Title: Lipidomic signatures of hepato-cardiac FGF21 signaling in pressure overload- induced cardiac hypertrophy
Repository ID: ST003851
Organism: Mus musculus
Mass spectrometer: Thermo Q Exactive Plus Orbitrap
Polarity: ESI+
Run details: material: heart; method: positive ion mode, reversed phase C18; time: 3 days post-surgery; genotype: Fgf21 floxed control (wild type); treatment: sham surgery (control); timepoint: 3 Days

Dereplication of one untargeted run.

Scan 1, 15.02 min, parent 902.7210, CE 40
647.5034 100 C43H67O4+
81.0705 63 C6H9+
67.0550 49 C5H7+
91.0546 36 C7H7+
184.0733 35 C9H12O4+•
79.0548 34 C6H7+
95.0859 30 C7H11+
557.4596 26 C36H61O4+
93.0701 24 C7H9+
109.1014 22 C8H13+
221.1900 19 C15H25O+
105.0700 17 C8H9+
119.0853 15 C9H11+
69.0705 15 C5H9+
Annotation: Precursor ion composition C58H96NO6+; no structure assigned.

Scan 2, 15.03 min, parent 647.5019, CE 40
67.0549 100 C5H7+
81.0704 78 C6H9+
91.0546 78 C7H7+
647.5025 77 C41H68NaO4+ precursor
79.0547 64 C6H7+
95.0858 50 C7H11+
93.0702 42 C7H9+
105.0700 34 C8H9+
131.0853 22 C10H11+
117.0699 21 C9H9+
119.0855 21 C9H11+
55.0551 20 C4H7+
69.0706 17 C5H9+
107.0857 17 C8H11+
Annotation: Composition C41H68NaO4+; not identified further. Another ion of the same compound would help confirm this. (p = 0.97)

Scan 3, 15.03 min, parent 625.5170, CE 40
67.0549 100 C5H7+
625.5177 97 C41H69O4+ precursor
81.0704 89 C6H9+
95.0859 63 C7H11+
93.0703 59 C7H9+
79.0548 58 C6H7+
91.0546 38 C7H7+
107.0857 26 C8H11+
69.0706 22 C5H9+
55.0551 22 C4H7+
109.1013 21 C8H13+
121.1011 20 C9H13+
105.0701 18 C8H9+
119.0856 13 C9H11+
Annotation: Composition C41H69O4+; not identified further. (p = 0.99)

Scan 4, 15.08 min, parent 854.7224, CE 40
109.1014 100 C8H13+
599.5029 81 C39H67O4+
67.0550 80 C5H7+
81.0704 77 C6H9+
95.0859 52 C7H11+
557.4545 48
337.2737 30 C21H37O3+
79.0548 29 C6H7+
105.0701 26 C8H9+
119.0857 23 C9H11+
69.0705 22 C5H9+
93.0702 22 C7H9+
221.1900 21 C15H25O+
107.0860 18 C8H11+
Annotation: Composition C54H96NO6+; not identified further. Class: Glycerolipids. (p = 0.98)

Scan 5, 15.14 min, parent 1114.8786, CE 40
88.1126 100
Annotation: Unknown.

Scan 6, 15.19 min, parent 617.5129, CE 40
617.5133 100 C39H69O5+ precursor
81.0704 72 C6H9+
95.0859 57 C7H11+
67.0550 57 C5H7+
93.0703 36 C7H9+
79.0547 36 C6H7+
69.0705 27 C5H9+
55.0551 26 C4H7+
109.1016 19 C8H13+
83.0860 18 C6H11+
121.1014 18 C9H13+
105.0701 17 C8H9+
91.0546 16 C7H7+
107.0857 16 C8H11+
Annotation: Tentative composition C39H69O5+. (p = 0.70)

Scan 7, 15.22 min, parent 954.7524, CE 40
609.4871 100 C40H65O4+
91.0547 48 C7H7+
67.0550 31 C5H7+
79.0548 31 C6H7+
81.0704 25 C6H9+
105.0702 22 C8H9+
95.0860 22 C7H11+
131.0854 21 C10H11+
93.0703 20 C7H9+
117.0700 19 C9H9+
119.0855 13 C9H11+
695.5033 12 C47H67O4+
129.0700 12 C10H9+
145.1011 12 C11H13+
Annotation: Level 3: TG 59:12 | C62H96O6 | [M+NH4]+. Only the total of carbons and double bonds is known.

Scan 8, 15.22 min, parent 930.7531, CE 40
585.4866 100 C38H65O4+
81.0705 84 C6H9+
67.0550 73 C5H7+
91.0547 71 C7H7+
79.0549 68 C6H7+
93.0703 66 C7H9+
95.0860 56 C7H11+
105.0700 38 C8H9+
599.5030 32 C39H67O4+
107.0858 29 C8H11+
131.0855 29 C10H11+
117.0701 27 C9H9+
119.0858 23 C9H11+
69.0706 19 C5H9+
Annotation: Composition C60H100NO6+; not identified further. (p = 0.95)

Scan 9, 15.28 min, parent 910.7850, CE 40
88.1125 100
81.0704 51 C6H9+
623.4971 45
95.0860 41 C7H11+
67.0550 37 C5H7+
613.4833 33 C39H65O5+
651.5394 32 C43H71O4+
102.1283 26
599.9459 23
79.0548 22 C6H7+
69.0704 22 C5H9+
170.0899 21
126.1656 20
Annotation: Composition C58H104NO6+; not identified further. (p = 0.96)

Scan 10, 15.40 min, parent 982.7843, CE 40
91.0547 100 C7H7+
637.5179 90 C42H69O4+
79.0548 60 C6H7+
81.0704 56 C6H9+
93.0704 48 C7H9+
105.0701 43 C8H9+
95.0859 42 C7H11+
131.0854 39 C10H11+
649.5219 35 C43H69O4+
117.0699 33 C9H9+
119.0858 33 C9H11+
69.0707 25 C5H9+
107.0858 25 C8H11+
121.1013 23 C9H13+
Annotation: C64H104NO6+; most likely C64H100O6 as [M+NH4]+. No structure assigned. Class: Glycerolipids. (p = 0.97)

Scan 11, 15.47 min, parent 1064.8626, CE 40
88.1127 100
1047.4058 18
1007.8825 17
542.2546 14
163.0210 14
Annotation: Unassigned.

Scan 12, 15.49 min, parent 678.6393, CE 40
340.3202 100 C21H42NO2+
678.6395 86 C43H84NO4+ precursor
102.0917 81
283.2626 79 C18H35O2+
81.0705 44 C6H9+
123.1168 35 C9H15+
84.0814 22
88.1126 15
57.0708 15 C4H9+
95.0861 15 C7H11+
67.0549 12 C5H7+
71.0861 6 C5H11+
62.0608 6
55.0550 6 C4H7+
Annotation: Formula only (level 4): ion C43H84NO4+; adduct uncertain.

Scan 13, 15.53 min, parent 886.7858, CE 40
67.0549 100 C5H7+
74.0969 75
95.0862 70 C7H11+
88.1126 68
277.2153 67
262.2529 57 C18H32N+
823.0779 51
81.0706 46 C6H9+
457.2618 43
425.6826 42
295.8904 40
Annotation: Composition C56H104NO6+; not identified further. (p = 0.92)

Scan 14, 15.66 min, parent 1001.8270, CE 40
91.0548 100 C7H7+
653.5414 84 C45H69N2O+
81.0705 80 C6H9+
79.0548 65 C6H7+
93.0704 62 C7H9+
654.5424 60 C46H70O2+•
95.0858 60 C7H11+
117.0699 48 C9H9+
105.0700 47 C8H9+
131.0855 40 C10H11+
652.5364 40 C45H68N2O+•
119.0857 37 C9H11+
92.0581 37
109.1014 32 C8H13+
Annotation: Composition C64H109N2O6+; not identified further. Another ion of the same compound would help confirm this. (p = 0.97)

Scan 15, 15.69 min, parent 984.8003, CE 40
639.5339 100 C42H71O4+
91.0547 95 C7H7+
79.0548 52 C6H7+
81.0704 46 C6H9+
105.0701 43 C8H9+
131.0854 38 C10H11+
93.0703 36 C7H9+
117.0699 35 C9H9+
95.0859 35 C7H11+
637.5176 33 C42H69O4+
119.0857 28 C9H11+
697.5184 24 C47H69O4+
145.1009 21 C11H13+
129.0698 18 C10H9+
Annotation: C64H106NO6+; most likely C64H102O6 as [M+NH4]+. No structure assigned. Class: Glycerolipids. (p = 0.99)

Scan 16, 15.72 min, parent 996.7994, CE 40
651.5339 100
91.0547 47 C7H7+
79.0548 28 C6H7+
105.0701 21 C8H9+
81.0705 21 C6H9+
131.0854 19 C10H11+
95.0859 18 C7H11+
93.0703 18 C7H9+
117.0700 18 C9H9+
695.5023 16 C45H68NaO4+
119.0856 14 C9H11+
129.0698 12 C10H9+
145.1010 11 C11H13+
341.3044 9 C21H41O3+
Annotation: Composition C63H107NNaO6+; not identified further. Another ion of the same compound would help confirm this. (p = 0.97)

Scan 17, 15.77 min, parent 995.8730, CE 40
88.1126 100 C5H14N+
89.1158 23
102.1281 19 C6H16N+
116.1072 8 C6H14NO+
184.0733 5
90.0916 5 C4H12NO+
Annotation: Composition C63H115N2O6+; not identified further. Another ion of the same compound would help confirm this. (p = 0.92)

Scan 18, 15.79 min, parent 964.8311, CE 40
91.0553 100 C7H7+
88.1126 99
95.0859 99 C7H11+
575.8480 93
628.7030 92
710.1702 91
67.0549 88 C5H7+
159.0822 78
Annotation: Composition C62H110NO6+; not identified further. Class: Glycerolipids. (p = 0.93)

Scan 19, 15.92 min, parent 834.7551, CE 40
184.0730 100 C9H12O4+•
561.4871 64 C36H65O4+
575.5031 59 C37H67O4+
67.0550 58 C5H7+
95.0860 57 C7H11+
81.0705 56 C6H9+
535.4710 54 C34H63O4+
537.4869 50 C34H65O4+
563.5021 46 C36H67O4+
69.0706 35 C5H9+
549.4867 34 C35H65O4+
86.0969 31 C5H12N+
83.0861 25 C6H11+
71.0862 23 C5H11+
Annotation: Formula only (level 4): ion C52H100NO6+; adduct uncertain.

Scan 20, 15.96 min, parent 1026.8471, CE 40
91.0547 100 C7H7+
679.5652 97 C45H75O4+
81.0705 73 C6H9+
79.0548 69 C6H7+
93.0703 51 C7H9+
95.0860 51 C7H11+
105.0701 47 C8H9+
131.0854 46 C10H11+
119.0857 35 C9H11+
699.5328 35 C47H71O4+
117.0700 35 C9H9+
184.0732 26 C9H12O4+•
121.1012 25 C9H13+
145.1011 25 C11H13+
Annotation: Composition C67H112NO6+; not identified further. Class: Glycerolipids. (p = 0.92)
